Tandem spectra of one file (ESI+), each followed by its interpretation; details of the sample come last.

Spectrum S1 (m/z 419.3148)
56.052:21 57.070:99[C4H9+] 65.039:60[C5H5+] 67.055:11 71.086:16[C5H11+] 93.033:19 95.013:11 121.028:79[C7H5O2+] 122.031:10 149.023:100[C8H5O3+] 150.027:12 186.049:12 187.033:9
-> Neutral formula C26H42O4 ([M+H]+); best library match Diisononyl phthalate, SMILES CC(C)CCCCCCOC(=O)c1ccccc1C(=O)OCCCCCCC(C)C. Isomers are not excluded. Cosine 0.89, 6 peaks. tR 1197 s.

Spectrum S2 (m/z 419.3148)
57.070:65[C4H9+] 59.051:4 71.086:66[C5H11+] 85.101:10[C6H13+] 109.102:5 121.104:5 149.024:100[C8H5O3+] 150.026:6 203.127:4 262.085:4 376.261:6
-> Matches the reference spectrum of Diisononyl phthalate. Formula C26H42O4, ion [M+H]+, structure CC(C)CCCCCCOC(=O)c1ccccc1C(=O)OCCCCCCC(C)C. Regioisomers cannot be ruled out by MS2. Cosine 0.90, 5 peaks. tR 1208 s.

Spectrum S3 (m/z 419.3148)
57.071:98[C4H9+] 58.073:6 71.087:79[C5H11+] 85.101:12[C6H13+] 86.036:4 86.104:6 93.034:9[C6H5O+] 149.023:100[C8H5O3+] 150.026:11 185.041:6 262.083:13 293.182:4
-> [M+H]+, C26H42O4, CC(C)CCCCCCOC(=O)c1ccccc1C(=O)OCCCCCCC(C)C, Diisononyl phthalate [level 2] Alternative with the same formula: Maxacalcitol (C=C1C(=CC=C2CCCC3(C)C2CCC3C(C)OCCC(C)(C)O)CC(O)CC1O). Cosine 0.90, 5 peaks. tR 1213 s.

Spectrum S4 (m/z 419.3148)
57.070:72[C4H9+] 58.073:4 62.015:6 65.039:44[C5H5+] 71.086:15[C5H11+] 72.089:8 93.033:7[C6H5O+] 108.055:3 121.029:29[C7H5O2+] 122.031:5 149.024:100[C8H5O3+] 150.028:14
-> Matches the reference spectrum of Diisononyl phthalate. Formula C26H42O4, ion [M+H]+, structure CC(C)CCCCCCOC(=O)c1ccccc1C(=O)OCCCCCCC(C)C. Stereochemistry is not determined. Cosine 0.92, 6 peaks. tR 1213 s.

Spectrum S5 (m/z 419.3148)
55.054:17 57.070:97[C4H9+] 65.038:29[C5H5+] 69.070:6 71.085:23[C5H11+] 72.052:5 93.032:41 94.034:11 121.028:100[C7H5O2+] 122.031:9 141.069:7 149.022:95 150.026:15 222.103:4
-> C26H42O4, seen as [M+H]+. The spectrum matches Diisononyl phthalate, CC(C)CCCCCCOC(=O)c1ccccc1C(=O)OCCCCCCC(C)C (MSI level 2). No standard was run, so an isomer is possible. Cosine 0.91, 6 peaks. tR 1215 s.

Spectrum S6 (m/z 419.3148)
57.070:56[C4H9+] 71.086:50[C5H11+] 85.100:9 121.028:6[C7H5O2+] 149.023:100[C8H5O3+] 150.026:15 165.076:4
-> Neutral formula C26H42O4 ([M+H]+); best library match Diisononyl phthalate, SMILES C(CCCCCC(C)C)OC(=O)c1ccccc1C(=O)OCCCCCCC(C)C. The isomer Maxacalcitol (C=C1C(=CC=C2CCCC3(C)C2CCC3C(C)OCCC(C)(C)O)CC(O)CC1O) fits about as well. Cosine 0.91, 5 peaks. tR 1218 s.

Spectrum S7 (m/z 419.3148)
57.070:100[C4H9+] 58.073:4 65.039:50[C5H5+] 71.086:17[C5H11+] 86.103:7 93.033:18[C6H5O+] 121.028:80[C7H5O2+] 122.031:6 149.022:92 150.028:20 182.098:7 187.051:3
-> Neutral formula C26H42O4 ([M+H]+); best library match Diisononyl phthalate, SMILES CC(C)CCCCCCOC(=O)c1ccccc1C(=O)OCCCCCCC(C)C. A positional isomer or stereoisomer could give the same spectrum. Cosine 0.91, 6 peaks. tR 1218 s.

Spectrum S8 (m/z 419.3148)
57.070:63[C4H9+] 71.086:35[C5H11+] 72.089:5 85.101:12[C6H13+] 86.104:9 121.027:10 149.023:100[C8H5O3+] 150.026:10
-> Level 2: Diisononyl phthalate | C26H42O4 | [M+H]+ | CC(C)CCCCCCOC(=O)c1ccccc1C(=O)OCCCCCCC(C)C Stereochemistry is not determined. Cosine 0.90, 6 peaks. tR 1220 s.

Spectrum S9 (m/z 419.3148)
57.070:44[C4H9+] 65.039:69[C5H5+] 67.028:5 71.086:39[C5H11+] 93.034:55[C6H5O+] 121.029:41[C7H5O2+] 122.032:5 123.088:3 149.023:100[C8H5O3+] 150.027:4 155.088:3 175.040:5 218.130:7
-> Putatively Diisononyl phthalate (C26H42O4, [M+H]+): CC(C)CCCCCCOC(=O)c1ccccc1C(=O)OCCCCCCC(C)C Stereochemistry is not determined. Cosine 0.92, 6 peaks. tR 1222 s.

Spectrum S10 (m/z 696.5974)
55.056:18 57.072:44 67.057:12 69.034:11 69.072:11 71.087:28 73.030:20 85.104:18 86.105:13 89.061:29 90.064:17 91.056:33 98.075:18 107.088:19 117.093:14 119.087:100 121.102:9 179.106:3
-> Not annotated. tR 1228 s.

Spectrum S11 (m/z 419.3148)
57.071:53[C4H9+] 58.074:8 71.086:64[C5H11+] 85.103:9 86.105:3 93.034:4[C6H5O+] 121.027:7 139.111:3 149.024:100[C8H5O3+] 150.028:17
-> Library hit: Diisononyl phthalate; C26H42O4; [M+H]+; C(CCCC(C)C)CCOC(=O)c1ccccc1C(=O)OCCCCCCC(C)C. Isomers are not excluded. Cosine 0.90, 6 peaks. tR 1231 s.

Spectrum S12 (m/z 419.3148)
57.071:81[C4H9+] 65.039:27[C5H5+] 71.087:19[C5H11+] 72.089:5 93.034:40[C6H5O+] 121.029:39[C7H5O2+] 149.024:100[C8H5O3+] 150.028:6
-> Level 2: Diisononyl phthalate | C26H42O4 | [M+H]+ | CC(C)CCCCCCOC(=O)c1ccccc1C(=O)OCCCCCCC(C)C Isomers are not excluded. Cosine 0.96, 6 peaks. tR 1238 s.

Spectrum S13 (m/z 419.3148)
55.054:3 57.070:67[C4H9+] 58.074:7 65.038:56[C5H5+] 67.053:3 71.085:31[C5H11+] 72.088:4 91.054:3 93.033:37[C6H5O+] 94.037:4 121.027:45 122.030:5 149.022:100 150.026:12
-> C26H42O4, seen as [M+H]+. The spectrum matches Diisononyl phthalate, CC(C)CCCCCCOC(=O)c1ccccc1C(=O)OCCCCCCC(C)C (MSI level 2). Regioisomers cannot be ruled out by MS2. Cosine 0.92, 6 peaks. tR 1239 s.

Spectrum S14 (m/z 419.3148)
57.070:44[C4H9+] 58.073:5 71.086:51[C5H11+] 85.101:11[C6H13+] 149.023:100[C8H5O3+] 150.025:13
-> Diisononyl phthalate, C26H42O4, [M+H]+, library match (level 2). SMILES CC(C)CCCCCCOC(=O)c1ccccc1C(=O)OCCCCCCC(C)C Ambiguous: Maxacalcitol (C=C1C(=CC=C2CCCC3(C)C2CCC3C(C)OCCC(C)(C)O)CC(O)CC1O) fits too. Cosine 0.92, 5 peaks. tR 1241 s.

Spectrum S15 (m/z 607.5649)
55.054:10[C4H7+] 57.033:7[C3H5O+] 57.070:100[C4H9+] 58.072:9 67.054:24[C5H7+] 69.070:21[C5H9+] 71.086:45[C5H11+] 74.069:5 81.068:12 83.086:20[C6H11+] 85.064:6 85.101:14[C6H13+] 88.076:3 89.061:5 95.086:17[C7H11+] 96.087:7 109.099:12 110.107:4 137.133:4 161.133:6[C12H17+] 300.271:4 311.311:4
-> Composition C39H75O4+; not identified further. tR 1247 s.

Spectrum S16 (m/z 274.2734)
57.070:39[C4H9+] 65.039:31[C5H5+] 70.065:100 91.053:19 195.066:9 200.106:20 239.131:22
-> Composition C16H36NO2+; not identified further. Class: Fatty Acyls. tR 1251 s.

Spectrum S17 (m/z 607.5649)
57.070:16[C4H9+] 58.074:2 64.976:2 71.085:11[C5H11+] 74.096:2 83.085:9[C6H11+] 85.101:2[C6H13+] 95.084:3 97.099:5 109.100:4 111.116:6[C8H15+] 123.116:4[C9H15+] 137.056:2 137.131:2 139.147:3 151.147:2 169.191:3 178.114:3 191.177:2 242.208:1 249.255:2 267.268:6[C18H35O+] 326.301:3 327.305:3[C24H39+] 327.338:1 341.304:2 344.316:2 353.310:2 354.296:3 354.333:3 369.189:1 369.256:1 503.307:3 563.549:1 591.360:2 607.565:100[precursor]
-> Composition C39H75O4+; not identified further. tR 1254 s.

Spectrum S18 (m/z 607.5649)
55.054:21[C4H7+] 57.070:100[C4H9+] 58.037:4 67.055:11[C5H7+] 69.070:10[C5H9+] 71.085:40[C5H11+] 79.054:6[C6H7+] 81.070:23[C6H9+] 82.073:8 85.101:17[C6H13+] 89.058:3 91.053:5[C7H7+] 93.070:7[C7H9+] 94.074:3 95.084:15 96.087:8 97.100:5 109.077:7 109.100:7 133.085:4 250.965:5 326.306:8
-> Composition C39H75O4+; not identified further. tR 1254 s.

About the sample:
Sample origin: Tolypocladium inflatum
Mass spectrometer: 6545 Q-TOF LC/MS
Preparation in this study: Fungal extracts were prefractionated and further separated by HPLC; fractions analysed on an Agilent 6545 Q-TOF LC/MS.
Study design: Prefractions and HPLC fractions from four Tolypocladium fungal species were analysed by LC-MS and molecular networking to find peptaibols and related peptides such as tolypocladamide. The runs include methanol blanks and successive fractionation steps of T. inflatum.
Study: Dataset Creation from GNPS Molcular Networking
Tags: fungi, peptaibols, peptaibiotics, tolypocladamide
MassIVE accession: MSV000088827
